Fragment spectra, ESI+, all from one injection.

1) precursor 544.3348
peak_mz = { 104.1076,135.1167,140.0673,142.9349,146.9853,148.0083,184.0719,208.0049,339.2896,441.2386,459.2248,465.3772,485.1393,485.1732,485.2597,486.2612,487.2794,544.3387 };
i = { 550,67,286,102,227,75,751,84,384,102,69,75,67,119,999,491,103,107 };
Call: C26H52NNaO7P+; most likely C26H52NO7P as [M+Na]+. No structure assigned. Likely class: Glycerophospholipids. RT 6.1 min.
Assigned peaks: 104.1076: C5H14NO+; 135.1167: C10H15+; 140.0673: C5H11NNaO2+; 146.9853: C4H4O4P+; 441.2386: C21H39NaO6P+; 485.2597: C23H43NaO7P+ (loss of C3H9N); 487.2794: C23H45NaO7P+ (loss of C3H7N); 544.3387: C26H52NNaO7P+ precursor

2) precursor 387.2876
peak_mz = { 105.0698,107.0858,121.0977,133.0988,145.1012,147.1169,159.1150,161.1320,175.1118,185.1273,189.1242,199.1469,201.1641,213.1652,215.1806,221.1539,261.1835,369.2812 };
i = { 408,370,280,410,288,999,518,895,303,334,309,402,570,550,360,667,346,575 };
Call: Composition C25H39O3+; not identified further. Likely class: Steroids and steroid derivatives. RT 6.3 min.
Assigned peaks: 105.0698: C8H9+; 107.0858: C8H11+; 145.1012: C11H13+; 147.1169: C11H15+; 161.1320: C12H17+; 175.1118: C12H15O+; 199.1469: C15H19+; 201.1641: C15H21+; 213.1652: C16H21+; 215.1806: C16H23+; 221.1539: C14H21O2+; 261.1835: C17H25O2+; 369.2812: C25H37O2+ (loss of H2O)

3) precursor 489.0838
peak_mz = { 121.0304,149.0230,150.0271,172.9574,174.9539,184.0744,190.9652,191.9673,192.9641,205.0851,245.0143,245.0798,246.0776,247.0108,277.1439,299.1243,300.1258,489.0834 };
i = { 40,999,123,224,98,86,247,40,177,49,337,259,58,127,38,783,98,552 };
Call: C23H24Cl2NaO6+; most likely C23H24Cl2O6 as [M+Na]+. No structure assigned. Likely class: Benzene and substituted derivatives. RT 7.1 min.
Assigned peaks: 149.0230: C8H5O3+; 247.0108: C11H9ClNaO3+; 299.1243: C16H20NaO4+; 489.0834: C23H24Cl2NaO6+ precursor

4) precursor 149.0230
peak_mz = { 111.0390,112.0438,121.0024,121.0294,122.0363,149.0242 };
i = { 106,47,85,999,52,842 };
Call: Composition C8H5O3+; not identified further. RT 7.5 min.
Assigned peaks: 121.0294: C7H5O2+ (loss of CO); 149.0242: C8H5O3+ precursor

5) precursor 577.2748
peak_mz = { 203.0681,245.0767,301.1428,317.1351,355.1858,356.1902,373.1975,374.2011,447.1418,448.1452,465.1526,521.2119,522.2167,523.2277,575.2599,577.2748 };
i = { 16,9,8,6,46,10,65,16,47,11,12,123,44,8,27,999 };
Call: C32H42NaO8+; most likely C32H42O8 as [M+Na]+. No structure assigned. RT 7.7 min.
Assigned peaks: 245.0767: C12H14NaO4+; 355.1858: C20H28NaO4+; 447.1418: C24H24NaO7+; 465.1526: C24H26NaO8+; 521.2119: C28H34NaO8+ (loss of C4H8); 577.2748: C32H42NaO8+ precursor

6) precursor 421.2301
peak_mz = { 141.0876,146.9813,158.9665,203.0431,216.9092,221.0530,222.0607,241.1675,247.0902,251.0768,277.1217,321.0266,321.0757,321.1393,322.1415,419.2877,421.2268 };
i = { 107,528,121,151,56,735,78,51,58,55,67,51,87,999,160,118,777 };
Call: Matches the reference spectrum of Tri(butoxyethyl)phosphate. Formula C18H39O7P, ion [M+Na]+, structure CCCCOCCOP(=O)(OCCOCCCC)OCCOCCCC. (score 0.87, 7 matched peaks). RT 9.4 min.
Assigned peaks: 141.0876: C6H14NaO2+; 146.9813: C2H5NaO4P+; 203.0431: C6H13NaO4P+

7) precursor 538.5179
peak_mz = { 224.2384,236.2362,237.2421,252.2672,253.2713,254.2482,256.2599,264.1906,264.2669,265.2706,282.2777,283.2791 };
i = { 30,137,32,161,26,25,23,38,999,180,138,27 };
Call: Lipid: Cer 18:1;O2/16:0 (C34H67NO3, [M+H]+). RT 9.4 min.
Assigned peaks: 236.2362: C16H30N+; 252.2672: C17H34N+; 264.2669: C18H34N+; 282.2777: C18H36NO+

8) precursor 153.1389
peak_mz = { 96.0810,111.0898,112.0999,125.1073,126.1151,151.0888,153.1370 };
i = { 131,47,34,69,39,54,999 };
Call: Composition C9H17N2+; not identified further. Likely class: Azepanes. RT 9.5 min.
Assigned peaks: 96.0810: C6H10N+ (loss of C3H7N); 125.1073: C7H13N2+ (loss of C2H4); 153.1370: C9H17N2+ precursor

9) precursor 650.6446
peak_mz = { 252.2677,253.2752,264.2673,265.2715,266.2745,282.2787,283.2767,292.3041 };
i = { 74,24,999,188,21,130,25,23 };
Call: Level 3: Cer 18:1;O2/24:0 | C42H83NO3 | [M+H]+. RT 9.6 min.
Assigned peaks: 252.2677: C17H34N+; 264.2673: C18H34N+; 282.2787: C18H36NO+

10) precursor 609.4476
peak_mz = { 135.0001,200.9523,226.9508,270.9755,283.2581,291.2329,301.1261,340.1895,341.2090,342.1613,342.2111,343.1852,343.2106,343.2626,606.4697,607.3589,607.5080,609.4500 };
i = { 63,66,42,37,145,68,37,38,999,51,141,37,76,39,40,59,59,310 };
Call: Unknown. RT 9.7 min.

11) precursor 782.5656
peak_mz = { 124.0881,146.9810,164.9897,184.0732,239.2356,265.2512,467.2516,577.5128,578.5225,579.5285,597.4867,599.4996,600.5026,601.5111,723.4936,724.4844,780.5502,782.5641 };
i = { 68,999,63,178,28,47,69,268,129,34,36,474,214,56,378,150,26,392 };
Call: Composition C42H82NNaO8P+; not identified further. Likely class: Glycerophospholipids. RT 9.9 min.
Assigned peaks: 146.9810: C2H5NaO4P+; 467.2516: C23H41NaO6P+; 723.4936: C39H73NaO8P+ (loss of C3H9N); 724.4844: C38H72NNaO8P+ (loss of C4H10); 782.5641: C42H82NNaO8P+ precursor

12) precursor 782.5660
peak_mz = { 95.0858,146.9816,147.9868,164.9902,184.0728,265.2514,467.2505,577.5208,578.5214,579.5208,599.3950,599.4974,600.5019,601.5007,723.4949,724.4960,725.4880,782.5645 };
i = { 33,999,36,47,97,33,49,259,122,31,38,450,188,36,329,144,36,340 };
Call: Composition C42H82NNaO8P+; not identified further. Likely class: Glycerophospholipids. RT 10.4 min.
Assigned peaks: 146.9816: C2H5NaO4P+; 467.2505: C23H41NaO6P+; 723.4949: C39H73NaO8P+ (loss of C3H9N); 782.5645: C42H82NNaO8P+ precursor

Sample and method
Source given for the study: animalia
Instrument: maXis
Preparation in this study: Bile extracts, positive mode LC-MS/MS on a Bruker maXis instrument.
Material: bile
Method: positive mode LC-MS/MS, maXis
Study: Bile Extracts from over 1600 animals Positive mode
